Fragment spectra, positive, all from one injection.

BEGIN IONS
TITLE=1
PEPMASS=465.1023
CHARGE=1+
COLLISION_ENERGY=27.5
61.0292 3 C2H5O2+
69.0341 8 C4H5O+
81.0340 3 C5H5O+
85.0289 14 C4H5O2+
97.0287 6 C5H5O2+
109.0286 2 C6H5O2+
121.0284 2 C7H5O2+
127.0393 2 C6H7O3+
137.0232 5 C7H5O3+
137.0594 3
153.0180 7 C7H5O4+
165.0178 3 C8H5O4+
201.0543 3 C12H9O3+
229.0492 9 C13H9O4+
257.0436 5 C14H9O5+
285.0395 2 C15H9O6+ (C6H12O6 lost)
303.0493 100 C15H11O7+ (C6H10O5 lost)
END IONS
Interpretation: [M+H]+, C21H20O12, O=c1c(OC2OC(CO)C(O)C(O)C2O)c(-c2ccc(O)c(O)c2)oc2cc(O)cc(O)c12, Hyperoside [level 2] Could also be Isoquercitroside (O=c1c(OC2OC(C(O)CO)C(O)C2O)c(-c2ccc(O)c(O)c2)oc2cc(O)cc(O)c12). Belongs to Flavonoids.

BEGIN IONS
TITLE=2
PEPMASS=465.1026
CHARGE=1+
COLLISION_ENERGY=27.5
61.0292 3 C2H5O2+
69.0342 6 C4H5O+
81.0340 3 C5H5O+
85.0289 13 C4H5O2+
97.0287 5 C5H5O2+
109.0288 2 C6H5O2+
137.0232 6 C7H5O3+
153.0181 8 C7H5O4+
165.0179 4 C8H5O4+
201.0541 3 C12H9O3+
229.0493 7 C13H9O4+
257.0440 4 C14H9O5+
303.0492 100 C15H11O7+ (C6H10O5 lost)
END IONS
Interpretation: [M+H]+, C21H20O12, O=c1c(OC2OC(CO)C(O)C(O)C2O)c(-c2ccc(O)c(O)c2)oc2cc(O)cc(O)c12, Hyperoside [level 2] The isomer Isoquercitroside (O=c1c(OC2OC(C(O)CO)C(O)C2O)c(-c2ccc(O)c(O)c2)oc2cc(O)cc(O)c12) fits about as well. (Phenylpropanoids and polyketides > Flavonoids).

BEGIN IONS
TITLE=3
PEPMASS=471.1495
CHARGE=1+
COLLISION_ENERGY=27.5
57.0342 4
67.0550 4 C5H7+
69.0341 8 C4H5O+
71.0498 6 C4H7O+
81.0340 4 C5H5O+
81.0703 10 C6H9+
85.0288 9 C4H5O2+
86.0969 2
87.0444 3
89.0601 8 C4H9O2+
97.0286 10 C5H5O2+
115.0391 3
123.1168 7 C9H15+
127.0389 3
133.0282 20 C8H5O2+
137.0595 4
141.1272 8 C9H17O+
159.1374 3
175.0863 6
178.0258 9
193.0493 100 C10H9O4+
309.1440 3
END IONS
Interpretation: C21H27O12+; most likely C21H26O12 as [M+H]+. No structure assigned. Likely class: Coumarins and derivatives. Estimated probability 0.91.

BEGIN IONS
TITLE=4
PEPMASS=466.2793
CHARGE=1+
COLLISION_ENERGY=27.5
55.0550 7 C4H7+
67.0549 39 C5H7+
69.0706 7 C5H9+
79.0547 10 C6H7+
81.0703 49 C6H9+
91.0545 9 C7H7+
93.0701 12 C7H9+
95.0858 47 C7H11+
107.0857 9 C8H11+
109.1014 27 C8H13+
117.0335 7 C8H5O+
119.0855 7 C9H11+
121.1010 12 C9H13+
123.1168 8 C9H15+
133.1012 13 C10H13+
135.0440 23 C8H7O2+
135.1167 9 C10H15+
145.0283 20 C9H5O2+
163.0387 100 C9H7O3+
215.1788 12 C16H23+
233.1896 11 C16H25O+
251.1999 37 C16H27O2+
END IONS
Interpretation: C25H40NO7+; most likely C25H36O7 as [M+NH4]+. No structure assigned. Estimated probability 0.97.

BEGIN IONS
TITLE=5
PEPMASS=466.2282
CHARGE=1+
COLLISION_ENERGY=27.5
57.0343 12 C3H5O+
67.0549 10 C5H7+
69.0341 32 C4H5O+
79.0549 4
81.0704 8 C6H9+
85.0289 29 C4H5O2+
87.0445 21 C4H7O2+
91.0543 4
93.0702 8 C7H9+
95.0495 42 C6H7O+
95.0858 19 C7H11+
97.0287 23 C5H5O2+
105.0700 5 C8H9+
107.0857 6 C8H11+
109.0650 49 C7H9O+
109.1014 27 C8H13+
115.0391 16 C5H7O3+
119.0856 6 C9H11+
133.0496 13 C5H9O4+
137.0959 100 C9H13O+
145.0494 4 C6H9O4+
155.1064 36 C9H15O2+
END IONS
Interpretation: C20H36NO11+; most likely C20H32O11 as [M+NH4]+. No structure assigned. Estimated probability 0.99.
Ranked candidates for C20H32O11 [M+NH4]+: CC1(C)C2CC(OC3OC(COC4OCC(O)(CO)C4O)C(O)C(O)C3O)C(=O)C1C2: 0.44; CC1(C)C2CC1C(O)C=C2OC1OC(COC2OCC(O)(CO)C2O)C(O)C(O)C1O (in silico): 0.05; none of these: 0.51

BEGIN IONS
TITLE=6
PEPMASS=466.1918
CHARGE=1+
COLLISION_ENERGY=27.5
55.0551 4
69.0342 8 C4H5O+
81.0704 9 C6H9+
83.0861 4 C6H11+
85.0289 10 C4H5O2+
87.0446 2
97.0287 6 C5H5O2+
108.0811 3
109.0651 12 C7H9O+
121.0285 10 C7H5O2+
122.0363 2
126.0913 41 C7H12NO+
127.0754 11 C7H11O2+
137.0596 55 C8H9O2+
154.0861 100 C8H12NO2+
155.0702 18 C8H11O3+
163.0387 6 C9H7O3+
172.0966 48 C8H14NO3+
286.1254 2
304.1280 2
316.1388 4 C14H22NO7+ (C5H10O5 lost)
334.1484 8
END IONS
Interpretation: Ion formula probably C19H32NO12+. Estimated probability 0.77.

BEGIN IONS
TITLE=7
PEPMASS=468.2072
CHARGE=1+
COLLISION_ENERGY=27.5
55.0187 4
55.0550 10 C4H7+
57.0342 4 C3H5O+
67.0549 5 C5H7+
69.0341 9 C4H5O+
69.0705 19 C5H9+
79.0547 7 C6H7+
83.0860 29 C6H11+
85.0288 9 C4H5O2+
91.0546 7 C7H7+
93.0702 33 C7H9+
95.0493 5 C6H7O+
95.0857 4 C7H11+
97.0288 8 C5H5O2+
97.0651 96 C6H9O+
111.0806 92 C7H11O+
121.0648 5 C8H9O+
129.0910 3
135.0432 4
139.0752 90 C8H11O2+
157.0857 100 C8H13O3+
163.0387 13 C9H7O3+
END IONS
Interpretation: C19H34NO12+; most likely C19H30O12 as [M+NH4]+. No structure assigned. Estimated probability 0.78.

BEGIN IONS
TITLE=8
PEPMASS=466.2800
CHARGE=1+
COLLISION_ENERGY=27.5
67.0549 17 C5H7+
79.0548 22 C6H7+
81.0704 20 C6H9+
83.0861 9 C6H11+
91.0546 23 C7H7+
93.0703 30 C7H9+
95.0859 14 C7H11+
107.0858 23 C8H11+
119.0492 24 C8H7O+
119.0856 10 C9H11+
121.1012 38 C9H13+
133.1010 13 C10H13+
135.1167 14 C10H15+
137.0961 11 C9H13O+
147.0439 100 C9H7O2+
147.1168 9 C11H15+
149.0233 9 C8H5O3+
231.1739 9 C16H23O+
237.0754 10 C12H13O5+
249.1845 89 C16H25O2+
267.1948 28 C16H27O3+ (C9H13NO4 lost)
285.2057 10 C16H29O4+ (C9H11NO3 lost)
END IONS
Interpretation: C25H40NO7+; most likely C25H36O7 as [M+NH4]+. No structure assigned. Estimated probability 0.97.

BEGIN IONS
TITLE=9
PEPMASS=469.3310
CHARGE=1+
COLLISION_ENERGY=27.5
81.0703 42 C6H9+
93.0703 40 C7H9+
95.0859 76 C7H11+
105.0701 59 C8H9+
107.0858 88 C8H11+
109.1014 32 C8H13+
119.0855 100 C9H11+
121.1012 72 C9H13+
131.0854 55 C10H11+
133.1010 63 C10H13+
135.1165 37 C10H15+
143.0854 36
145.1012 64 C11H13+
157.1010 59 C12H13+
159.1166 42 C12H15+
161.1322 50 C12H17+
171.1165 45 C13H15+
173.1321 59 C13H17+
175.1481 37 C13H19+
199.1477 31 C15H19+
451.3214 51 C30H43O3+ (H2O lost)
469.3351 51 C30H45O4+ precursor
END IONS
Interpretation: Level 3: C30H44O4 | [M+H]+ | CC1(C(=O)O)CCC2(C)CCC3(C)C(=C2C1)CC(=O)C1C2(C)CCC(=O)C(C)(C)C2CCC13C or isomer.

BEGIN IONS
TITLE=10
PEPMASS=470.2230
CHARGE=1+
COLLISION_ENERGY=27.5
55.0550 26 C4H7+
57.0343 5 C3H5O+
67.0550 4
69.0342 8 C4H5O+
69.0705 19 C5H9+
81.0704 2
83.0496 13 C5H7O+
85.0289 6 C4H5O2+
87.0446 4
95.0859 45 C7H11+
97.0286 6 C5H5O2+
97.0651 2
97.1015 14 C7H13+
113.0963 21 C7H13O+
115.0392 2
123.0806 7 C8H11O+
133.0495 2
141.0909 100 C8H13O2+
159.1014 51 C8H15O3+
END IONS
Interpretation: C19H36NO12+; most likely C19H32O12 as [M+NH4]+. No structure assigned. Estimated probability 0.97.
Ranked candidates for C19H32O12 [M+NH4]+: CC(OC1OC(COC2OCC(O)(CO)C2O)C(O)C(O)C1O)C1CC(=O)OC1(C)C: 0.13; none of these: 0.87

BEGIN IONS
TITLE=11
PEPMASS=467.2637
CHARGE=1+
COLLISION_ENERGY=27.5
69.0342 41 C4H5O+
79.0548 41 C6H7+
81.0704 58 C6H9+
85.0289 100 C4H5O2+
91.0546 48 C7H7+
93.0702 45 C7H9+
95.0858 49 C7H11+
105.0702 73 C8H9+
117.0698 37 C9H9+
119.0855 40 C9H11+
131.0854 60 C10H11+
143.0856 42 C11H11+
145.1011 69 C11H13+
151.0388 63 C8H7O3+
152.0422 36
157.1010 54 C12H13+
159.1165 84 C12H15+
195.1169 37 C15H15+
251.1791 47 C19H23+
269.1895 51 C19H25O+ (C6H14O7 lost)
287.1999 86 C19H27O2+ (C6H12O6 lost)
467.2630 33 C25H39O8+ precursor
END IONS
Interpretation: Ion formula C25H39O8+; adduct and structure open. Estimated probability 0.94.

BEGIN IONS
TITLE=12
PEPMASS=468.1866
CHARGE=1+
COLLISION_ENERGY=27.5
67.0549 15 C5H7+
69.0706 16 C5H9+
97.0651 51 C6H9O+
152.0708 49 C8H10NO2+
161.0594 56 C10H9O2+
163.0388 70 C9H7O3+
167.0853 29 C13H11+
173.0596 24 C11H9O2+
175.0750 23 C11H11O2+
181.0495 44 C9H9O4+
184.0518 19 C12H8O2+•
185.0597 18 C12H9O2+
189.0906 35 C12H13O2+
195.0802 38 C14H11O+
203.0698 16 C12H11O3+
213.0908 65 C14H13O2+
215.0699 33 C13H11O3+
217.0855 19 C13H13O3+
231.1009 25 C14H15O3+
241.0854 44 C15H13O3+
259.0960 100 C15H15O4+
306.1329 64 C16H20NO5+ (C6H10O5 lost)
END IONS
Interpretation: Ion formula C22H30NO10+; adduct and structure open. Estimated probability 0.97.

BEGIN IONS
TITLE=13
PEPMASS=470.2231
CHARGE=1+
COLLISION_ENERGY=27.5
69.0340 2
69.0705 38 C5H9+
73.0654 5 C4H9O+
81.0704 4
85.0289 3
95.0858 11 C7H11+
97.0651 40 C6H9O+
115.0754 100 C6H11O2+
123.0804 7 C8H11O+
141.0908 11 C8H13O2+
159.1014 41 C8H15O3+
321.1536 2
END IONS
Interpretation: C19H36NO12+; most likely C19H32O12 as [M+NH4]+. No structure assigned. Estimated probability 0.94.
Ranked candidates for C19H32O12 [M+NH4]+: CC(OC1OC(COC2OCC(O)(CO)C2O)C(O)C(O)C1O)C1CC(=O)OC1(C)C: 0.12; none of these: 0.88

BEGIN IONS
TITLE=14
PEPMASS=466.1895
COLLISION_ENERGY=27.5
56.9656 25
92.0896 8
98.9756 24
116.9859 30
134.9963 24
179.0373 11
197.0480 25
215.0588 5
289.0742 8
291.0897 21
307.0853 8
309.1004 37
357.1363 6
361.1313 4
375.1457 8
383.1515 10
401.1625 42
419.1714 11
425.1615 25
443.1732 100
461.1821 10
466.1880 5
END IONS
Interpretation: No confident match or formula.

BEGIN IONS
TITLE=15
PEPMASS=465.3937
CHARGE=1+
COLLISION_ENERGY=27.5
55.0551 25 C4H7+
57.0707 34 C4H9+
67.0549 26 C5H7+
69.0706 46 C5H9+
71.0861 19 C5H11+
79.0547 26 C6H7+
81.0703 75 C6H9+
83.0861 27 C6H11+
93.0702 39 C7H9+
95.0858 71 C7H11+
97.1013 17 C7H13+
105.0703 27 C8H9+
107.0858 45 C8H11+
109.1015 34 C8H13+
119.0854 31 C9H11+
121.1014 37 C9H13+
133.1014 28 C10H13+
135.1164 21 C10H15+
147.1162 23 C11H15+
429.3725 22 C29H49O2+ (2 H2O lost)
447.3820 100 C29H51O3+ (H2O lost)
465.3915 18 C29H53O4+ precursor
END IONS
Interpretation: Ion formula probably C29H53O4+. Estimated probability 0.78.

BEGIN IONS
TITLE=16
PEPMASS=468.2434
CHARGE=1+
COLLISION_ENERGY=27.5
55.0550 15 C4H7+
57.0343 32 C3H5O+
67.0549 11 C5H7+
69.0341 100 C4H5O+
69.0705 69 C5H9+
79.0547 11 C6H7+
81.0703 14 C6H9+
85.0289 74 C4H5O2+
87.0445 60 C4H7O2+
93.0702 12 C7H9+
95.0859 21 C7H11+
97.0287 70 C5H5O2+
97.0650 11 C6H9O+
111.1170 59 C8H15+
115.0391 61 C5H7O3+
121.1013 16 C9H13+
133.0494 53 C5H9O4+
136.0756 21
139.1116 76 C9H15O+
157.1220 78 C9H17O2+
164.0704 15 C9H10NO2+
450.2527 9
END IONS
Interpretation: Ion formula C20H38NO11+; adduct and structure open. Estimated probability 1.00.

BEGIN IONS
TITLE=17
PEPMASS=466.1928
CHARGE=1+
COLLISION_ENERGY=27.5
69.0342 5 C4H5O+
85.0290 4 C4H5O2+
87.0444 2
97.0287 3
121.0285 5 C7H5O2+
122.0363 5
126.0914 3
137.0596 100 C8H9O2+
154.0861 5 C8H12NO2+
155.0701 2
172.0968 3
304.1292 2
END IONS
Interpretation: C19H32NO12+; most likely C19H28O12 as [M+NH4]+. No structure assigned. Likely class: Organooxygen compounds. Estimated probability 0.97.

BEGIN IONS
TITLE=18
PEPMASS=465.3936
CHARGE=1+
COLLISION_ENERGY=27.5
55.0550 17 C4H7+
57.0706 11 C4H9+
69.0705 8 C5H9+
71.0862 6 C5H11+
81.0703 6 C6H9+
83.0496 40 C5H7O+
85.1017 4 C6H13+
93.0701 15 C7H9+
95.0860 4 C7H11+
107.0859 5 C8H11+
111.0806 8 C7H11O+
121.0648 26 C8H9O+
123.0806 4 C8H11O+
127.0751 10 C7H11O2+
135.0803 17 C9H11O+
137.0961 7 C9H13O+
139.0752 80 C8H11O2+
149.0958 6 C10H13O+
153.0909 11 C9H13O2+
163.0752 13 C10H11O2+
181.0855 9 C10H13O3+
447.3824 100 C29H51O3+ (H2O lost)
END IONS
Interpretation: Ion formula C29H53O4+; adduct and structure open. Estimated probability 0.95.

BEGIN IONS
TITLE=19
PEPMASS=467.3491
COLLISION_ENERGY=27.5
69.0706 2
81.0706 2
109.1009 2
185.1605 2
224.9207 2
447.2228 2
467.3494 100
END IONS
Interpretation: Unknown.

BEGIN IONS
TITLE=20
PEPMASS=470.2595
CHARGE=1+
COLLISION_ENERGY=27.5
55.0550 13 C4H7+
57.0342 36 C3H5O+
59.0498 23 C3H7O+
69.0341 100 C4H5O+
71.0497 17 C4H7O+
81.0703 25 C6H9+
83.0860 24 C6H11+
85.0288 80 C4H5O2+
87.0444 67 C4H7O2+
97.0286 82 C5H5O2+
100.1122 65
115.0390 93 C5H7O3+
123.1167 63 C9H15+
133.0493 80 C5H9O4+
141.1272 67 C9H17O+
145.0493 16 C6H9O4+
159.1375 18 C9H19O2+
182.1536 22 C11H20NO+
209.1646 23
210.1484 21 C12H20NO2+
295.1019 25 C11H19O9+ (C9H21NO2 lost)
453.3426 72
END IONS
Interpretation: Ion formula C20H40NO11+; adduct and structure open. Estimated probability 1.00.

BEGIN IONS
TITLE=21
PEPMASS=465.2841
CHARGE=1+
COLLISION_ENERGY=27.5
55.0549 2
67.0548 7 C5H7+
69.0705 5 C5H9+
79.0548 4 C6H7+
81.0702 9 C6H9+
83.0861 2
89.0390 8 C7H5+
93.0703 5 C7H9+
95.0858 9 C7H11+
105.0700 2
107.0857 5 C8H11+
109.1015 2
117.0336 36 C8H5O+
119.0484 2
119.0857 2
135.1168 2
145.0282 86 C9H5O2+
147.0440 7 C9H7O2+
149.0595 14 C9H9O2+
163.0387 2
177.0543 100 C10H9O3+
465.2817 5 C26H41O7+ precursor
END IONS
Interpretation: Ion formula C26H41O7+; adduct and structure open. Estimated probability 1.00.

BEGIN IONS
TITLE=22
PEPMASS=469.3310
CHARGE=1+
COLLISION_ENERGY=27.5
81.0704 42 C6H9+
93.0702 60 C7H9+
95.0859 85 C7H11+
105.0702 44 C8H9+
107.0858 97 C8H11+
109.1014 85 C8H13+
119.0856 76 C9H11+
121.1012 96 C9H13+
133.1011 68 C10H13+
135.1168 64 C10H15+
145.1011 66 C11H13+
157.1011 55 C12H13+
159.1165 45 C12H15+
171.1164 48 C13H15+
175.1479 43 C13H19+
187.1478 60 C14H19+
197.1325 77 C15H17+
365.2467 66
405.3144 100 C29H41O+ (CH2O2 + H2O lost)
423.3247 60 C29H43O2+ (CH2O2 lost)
451.3202 81 C30H43O3+ (H2O lost)
469.3312 92 C30H45O4+ precursor
END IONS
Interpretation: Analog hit: Asiatic Acid | CC1CCC2(C(=O)O)CCC3(C)C(=CCC4C5(C)CC(O)C(O)C(C)(CO)C5CCC43C)C2C1C | [M+H-H2O]+ | delta -2.0157 | -H2. Ion formula C30H45O4+. The formula is firmer than the structure.

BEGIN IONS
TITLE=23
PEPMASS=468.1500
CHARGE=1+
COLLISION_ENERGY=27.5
55.0550 4
59.0499 3
69.0341 6 C4H5O+
81.0340 6 C5H5O+
83.0497 5 C5H7O+
85.0289 9 C4H5O2+
93.0703 2
95.0859 2
97.0286 9 C5H5O2+
109.0286 3
111.0807 2
127.0388 4
132.0442 6 C8H6NO+
139.0753 4 C8H11O2+
139.1111 2
145.0493 2
157.0861 2
178.0496 87 C9H8NO3+
187.0599 2
206.0445 100 C10H8NO4+
468.1491 5 C21H26NO11+ precursor
END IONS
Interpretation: Ion formula C21H26NO11+; adduct and structure open. Estimated probability 0.97.

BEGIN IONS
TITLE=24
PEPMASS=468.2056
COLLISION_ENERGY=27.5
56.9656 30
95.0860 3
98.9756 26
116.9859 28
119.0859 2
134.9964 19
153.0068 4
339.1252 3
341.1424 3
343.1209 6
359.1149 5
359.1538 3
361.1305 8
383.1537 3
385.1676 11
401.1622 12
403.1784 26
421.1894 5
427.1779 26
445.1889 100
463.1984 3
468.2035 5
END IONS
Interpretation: No confident match or formula.

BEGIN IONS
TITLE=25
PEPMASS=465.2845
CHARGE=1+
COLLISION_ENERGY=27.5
69.0341 82 C4H5O+
81.0704 72 C6H9+
85.0289 70 C4H5O2+
87.0445 55 C4H7O2+
91.0545 48 C7H7+
93.0702 66 C7H9+
95.0859 63 C7H11+
105.0700 69 C8H9+
107.0857 79 C8H11+
109.1013 67 C8H13+
119.0857 51 C9H11+
121.1012 46 C9H13+
131.0853 52 C10H11+
133.1010 45 C10H13+
135.1165 53 C10H15+
145.1009 60 C11H13+
147.1167 47 C11H15+
159.1167 46 C12H15+
279.2100 71
297.2205 84 C21H29O+ (C5H12O6 lost)
315.2311 100 C21H31O2+ (C5H10O5 lost)
333.2414 80
END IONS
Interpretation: Ion formula C26H41O7+; adduct and structure open. Likely class: Steroids and steroid derivatives. Estimated probability 0.99.

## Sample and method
Source given for the study: Crataegus pinnatifida
Mass spectrometer: Q Exactive
Study: Reference metabolome of Crataegus pinnatifida, several tissues, redundant spectra removed
